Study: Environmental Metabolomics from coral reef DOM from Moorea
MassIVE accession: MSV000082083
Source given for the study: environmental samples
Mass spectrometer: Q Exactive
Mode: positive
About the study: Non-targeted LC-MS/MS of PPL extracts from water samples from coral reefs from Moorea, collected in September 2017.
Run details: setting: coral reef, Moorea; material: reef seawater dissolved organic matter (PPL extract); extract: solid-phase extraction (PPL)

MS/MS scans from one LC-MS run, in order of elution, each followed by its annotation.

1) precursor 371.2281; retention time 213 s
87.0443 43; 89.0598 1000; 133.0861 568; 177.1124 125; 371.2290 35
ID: Composition C16H35O9+; not identified further. Likely class: Organooxygen compounds.

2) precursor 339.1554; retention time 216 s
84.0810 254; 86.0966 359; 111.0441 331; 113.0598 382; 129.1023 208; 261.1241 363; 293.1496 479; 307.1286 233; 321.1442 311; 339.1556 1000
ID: Ion C16H23N2O6+, likely [M+H]+ of C16H22N2O6; structure open.

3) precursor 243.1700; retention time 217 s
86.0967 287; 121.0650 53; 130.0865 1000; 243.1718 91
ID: Ion C12H23N2O3+, likely [M+H]+ of C12H22N2O3; structure open. Likely class: Carboxylic acids and derivatives.

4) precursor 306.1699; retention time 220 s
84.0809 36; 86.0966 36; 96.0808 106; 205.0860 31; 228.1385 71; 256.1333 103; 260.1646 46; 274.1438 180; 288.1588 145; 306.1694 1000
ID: Ion C17H24NO4+, likely [M+H]+ of C17H23NO4; structure open.

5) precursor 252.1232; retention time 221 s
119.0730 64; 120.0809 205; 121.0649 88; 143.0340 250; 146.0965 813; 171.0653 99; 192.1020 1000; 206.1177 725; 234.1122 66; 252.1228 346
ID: Ion C13H18NO4+, likely [M+H]+ of C13H17NO4; structure open. Likely class: Carboxylic acids and derivatives.
Ranked candidates for C13H17NO4 [M+H]+: COC(=O)C(C)NC(Cc1ccccc1)C(=O)O (in silico), p=0.10; 1-methyl hydrogen 3-phenyl-2(s),2'(s)-iminodipropionate, COC(=O)C(Cc1ccccc1)NC(C)C(=O)O, p=0.08; CC(CC(=O)O)NC(Cc1ccccc1)C(=O)O (in silico), p=0.04; none of these, p=0.78

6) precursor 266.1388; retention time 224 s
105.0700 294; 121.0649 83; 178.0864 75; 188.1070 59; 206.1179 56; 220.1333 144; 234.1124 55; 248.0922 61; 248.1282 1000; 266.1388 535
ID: Composition C14H20NO4+; not identified further.

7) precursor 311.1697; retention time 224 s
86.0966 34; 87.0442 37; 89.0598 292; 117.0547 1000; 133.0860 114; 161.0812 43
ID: Composition C13H27O8+; not identified further. Likely class: Carboxylic acids and derivatives.

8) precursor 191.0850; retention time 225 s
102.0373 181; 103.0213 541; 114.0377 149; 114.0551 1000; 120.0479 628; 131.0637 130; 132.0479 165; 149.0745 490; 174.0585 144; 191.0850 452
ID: Composition C7H15N2O2S+; not identified further. Likely class: Carboxylic acids and derivatives.

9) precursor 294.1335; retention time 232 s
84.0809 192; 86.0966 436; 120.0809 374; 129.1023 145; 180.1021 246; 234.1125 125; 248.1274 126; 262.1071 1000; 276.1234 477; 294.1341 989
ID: Ion C15H20NO5+, likely [M+H]+ of C15H19NO5; structure open.

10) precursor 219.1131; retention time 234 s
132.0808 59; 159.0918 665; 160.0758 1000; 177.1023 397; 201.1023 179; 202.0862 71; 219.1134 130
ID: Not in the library, but it fragments like C5:0 Serotonin (CCCCC(=O)NCCc1c[nH]c2ccc(O)cc12) offset by -42.0470 = -C3H6. That gives C12H14N2O2 ([M+H]+).

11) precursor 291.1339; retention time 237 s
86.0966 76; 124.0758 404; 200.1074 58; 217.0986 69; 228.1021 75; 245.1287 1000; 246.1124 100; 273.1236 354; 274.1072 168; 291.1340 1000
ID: Composition C15H19N2O4+; not identified further.

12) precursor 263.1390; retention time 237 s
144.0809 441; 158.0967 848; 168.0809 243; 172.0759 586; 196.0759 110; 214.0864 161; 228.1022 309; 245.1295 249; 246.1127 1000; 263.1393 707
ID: Composition C14H19N2O3+; not identified further.

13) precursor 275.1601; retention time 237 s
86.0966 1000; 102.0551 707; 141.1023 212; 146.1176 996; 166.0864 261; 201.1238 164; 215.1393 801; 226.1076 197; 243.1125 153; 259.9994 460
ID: Ion C12H23N2O5+, likely [M+H]+ of C12H22N2O5; structure open. Likely class: Carboxylic acids and derivatives.

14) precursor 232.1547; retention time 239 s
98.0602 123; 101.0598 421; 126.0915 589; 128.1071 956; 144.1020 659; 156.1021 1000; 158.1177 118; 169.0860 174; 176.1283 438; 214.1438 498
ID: Composition C11H22NO4+; not identified further.

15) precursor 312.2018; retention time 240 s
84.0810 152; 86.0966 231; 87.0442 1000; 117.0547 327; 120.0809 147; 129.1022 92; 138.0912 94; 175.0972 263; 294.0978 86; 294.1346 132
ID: Composition C13H30NO7+; not identified further.

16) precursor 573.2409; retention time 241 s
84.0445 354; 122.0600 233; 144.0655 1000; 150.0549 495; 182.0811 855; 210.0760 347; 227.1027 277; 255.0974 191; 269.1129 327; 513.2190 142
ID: Composition C24H37N4O12+; not identified further. Likely class: Carboxylic acids and derivatives.

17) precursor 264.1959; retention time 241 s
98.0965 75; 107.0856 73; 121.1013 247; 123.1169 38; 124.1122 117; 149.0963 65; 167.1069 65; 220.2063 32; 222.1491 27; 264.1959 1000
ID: Composition C16H26NO2+; not identified further.

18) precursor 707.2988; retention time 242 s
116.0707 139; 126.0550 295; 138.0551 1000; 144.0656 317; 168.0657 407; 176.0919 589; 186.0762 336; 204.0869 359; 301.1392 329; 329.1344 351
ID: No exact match. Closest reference: (NAG)(anNAM)-Ae, CC(=O)NC1C(OC2C3COC(O3)C(NC(C)=O)C2OC(C)C(=O)NC(C)C(=O)NC(CCC(=O)O)C(=O)O)OC(CO)C(O)C1O ([M+H]+ 679.2669), shifted by +28.0313 (+C2H4). Formula C29H46N4O16, [M+H]+.

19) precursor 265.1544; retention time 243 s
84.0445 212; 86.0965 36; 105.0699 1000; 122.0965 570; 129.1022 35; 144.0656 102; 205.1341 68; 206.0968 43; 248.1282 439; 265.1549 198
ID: Composition C14H21N2O3+; not identified further. Likely class: Carboxylic acids and derivatives.

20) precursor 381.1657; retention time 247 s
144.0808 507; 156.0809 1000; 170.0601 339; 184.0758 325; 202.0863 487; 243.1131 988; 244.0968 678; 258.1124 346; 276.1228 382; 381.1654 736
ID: Formula only (level 4): C18H24N2O7, [M+H]+.

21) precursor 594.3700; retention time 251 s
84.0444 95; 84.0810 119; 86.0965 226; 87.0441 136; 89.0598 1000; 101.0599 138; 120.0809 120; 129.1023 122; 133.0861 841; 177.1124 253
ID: Composition C25H56NO14+; not identified further. Likely class: Glycerolipids.

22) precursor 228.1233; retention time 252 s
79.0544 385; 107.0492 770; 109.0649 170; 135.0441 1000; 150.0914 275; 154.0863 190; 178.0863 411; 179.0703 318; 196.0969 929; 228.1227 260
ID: Composition C11H18NO4+; not identified further.

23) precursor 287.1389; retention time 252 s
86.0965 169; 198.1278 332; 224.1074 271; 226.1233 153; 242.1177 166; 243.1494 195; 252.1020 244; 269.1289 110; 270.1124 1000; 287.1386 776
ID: Ion C16H19N2O3+, likely [M+H]+ of C16H18N2O3; structure open.

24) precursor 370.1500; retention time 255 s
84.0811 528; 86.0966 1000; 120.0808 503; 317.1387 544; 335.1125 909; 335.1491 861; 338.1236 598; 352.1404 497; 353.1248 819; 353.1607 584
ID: Composition C17H24NO8+; not identified further.

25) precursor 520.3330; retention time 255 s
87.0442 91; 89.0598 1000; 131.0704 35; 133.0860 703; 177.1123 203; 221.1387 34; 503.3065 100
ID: Neutral formula C22H46O12 ([M+NH4]+); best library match undecaethylene glycol, SMILES OCCOCCOCCOCCOCCOCCOCCOCCOCCOCCOCCO. Class: Organic oxygen compounds / Organooxygen compounds.

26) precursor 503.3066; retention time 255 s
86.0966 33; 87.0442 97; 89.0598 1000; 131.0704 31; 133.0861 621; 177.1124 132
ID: [M+H]+ of undecaethylene glycol (C22H46O12); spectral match. OCCOCCOCCOCCOCCOCCOCCOCCOCCOCCOCCO. Belongs to Organooxygen compounds.

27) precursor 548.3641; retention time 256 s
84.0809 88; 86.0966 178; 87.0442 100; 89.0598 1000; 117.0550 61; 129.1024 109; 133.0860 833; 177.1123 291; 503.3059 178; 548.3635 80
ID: Ion C24H54NO12+, likely [M+NH4]+ of C24H50O12; structure open. Likely class: Organooxygen compounds.
Ranked candidates for C24H50O12 [M+NH4]+: CCOCCOCCOCCOCCOCCOCCOCCOCCOCCOCCOCCO (in silico), p=0.13; none of these, p=0.87

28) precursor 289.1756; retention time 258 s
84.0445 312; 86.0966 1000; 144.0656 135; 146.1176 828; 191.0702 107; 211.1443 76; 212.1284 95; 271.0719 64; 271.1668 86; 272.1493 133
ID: Ion C13H25N2O5+, likely [M+H]+ of C13H24N2O5; structure open. Likely class: Carboxylic acids and derivatives.

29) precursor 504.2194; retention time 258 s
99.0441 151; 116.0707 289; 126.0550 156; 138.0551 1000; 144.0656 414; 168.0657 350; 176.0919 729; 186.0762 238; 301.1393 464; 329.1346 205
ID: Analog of (anNAM)-Ae (CC(=O)NC1C2OCC(O2)C(O)C1OC(C)C(=O)NC(C)C(=O)NC(CCC(=O)O)C(=O)O); mass difference +28.0313, +C2H4. Formula C21H33N3O11, [M+H]+. The scaffold is a hypothesis.

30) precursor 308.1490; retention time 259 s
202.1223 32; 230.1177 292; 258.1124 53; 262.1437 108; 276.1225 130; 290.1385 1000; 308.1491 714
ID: Composition C16H22NO5+; not identified further.

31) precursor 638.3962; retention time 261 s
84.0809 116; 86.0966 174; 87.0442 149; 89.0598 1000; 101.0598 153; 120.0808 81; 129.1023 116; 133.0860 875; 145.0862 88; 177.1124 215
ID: Ion C27H60NO15+, likely [M+NH4]+ of C27H56O15; structure open. Likely class: Glycerolipids.
Ranked candidates for C27H56O15 [M+NH4]+: OCCOCCOCCOCCOCCOCCOCCOCCOCCOCCOCCOCOCCOCCO, p=0.11; OCCOCCOCCOCCOCCOCCOCC(O)COCCOCCOCCOCCOCCOCCO (in silico), p=0.10; none of these, p=0.79

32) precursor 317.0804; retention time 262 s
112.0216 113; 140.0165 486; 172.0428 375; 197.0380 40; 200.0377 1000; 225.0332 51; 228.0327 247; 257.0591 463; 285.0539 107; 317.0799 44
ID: Ion C12H17N2O6S+, likely [M+H]+ of C12H16N2O6S; structure open. Likely class: Carboxylic acids and derivatives.
Ranked candidates for C12H16N2O6S [M+H]+: COC(=O)CNC(=O)C1CSC2(C(=O)OC)CCC(=O)N12 (in silico), p=0.11; none of these, p=0.89

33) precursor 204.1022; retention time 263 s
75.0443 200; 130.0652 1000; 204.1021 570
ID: Composition C12H14NO2+; not identified further.

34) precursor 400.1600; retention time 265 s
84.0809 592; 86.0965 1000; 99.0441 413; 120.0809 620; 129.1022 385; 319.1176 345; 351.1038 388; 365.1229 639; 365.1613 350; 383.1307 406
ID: Composition C18H26NO9+; not identified further.

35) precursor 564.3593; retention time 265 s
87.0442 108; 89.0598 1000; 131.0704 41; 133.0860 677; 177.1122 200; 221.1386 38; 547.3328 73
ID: C24H50O13, seen as [M+NH4]+. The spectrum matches dodecaethylene glycol, OCCOCCOCCOCCOCCOCCOCCOCCOCCOCCOCCOCCO (MSI level 2). (Organic oxygen compounds > Organooxygen compounds)

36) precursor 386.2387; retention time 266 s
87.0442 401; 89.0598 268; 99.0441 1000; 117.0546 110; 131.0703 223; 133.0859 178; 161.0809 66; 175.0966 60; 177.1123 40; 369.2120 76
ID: Ion C16H36NO9+, likely [M+NH4]+ of C16H32O9; structure open.
Ranked candidates for C16H32O9 [M+NH4]+: COC(=O)CCOCCOCCOCCOCCOCCOCCO, p=0.27; none of these, p=0.73

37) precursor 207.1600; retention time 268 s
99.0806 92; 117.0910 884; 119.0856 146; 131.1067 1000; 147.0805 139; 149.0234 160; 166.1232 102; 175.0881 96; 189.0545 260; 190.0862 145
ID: Ion C10H23O4+, likely [M+H]+ of C10H22O4; structure open. Likely class: Organooxygen compounds.

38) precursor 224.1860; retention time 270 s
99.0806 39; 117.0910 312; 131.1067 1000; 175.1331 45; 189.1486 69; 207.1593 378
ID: Ion C10H26NO4+, likely [M+NH4]+ of C10H22O4; structure open. Likely class: Organooxygen compounds.
Ranked candidates for C10H22O4 [M+NH4]+: COCC(C)OCC(C)OCC(C)O, p=0.08; 3-[3-(3-methoxypropoxy)propoxy]propan-1-ol, COCCCOCCCOCCCO, p=0.07; 1-[1-(2-methoxypropoxy)propan-2-yloxy]propan-2-ol, COC(C)COCC(C)OCC(C)O, p=0.07; 1-[2-(2-methoxypropoxy)propoxy]propan-2-ol, COC(C)COC(C)COCC(C)O, p=0.03; none of these, p=0.75
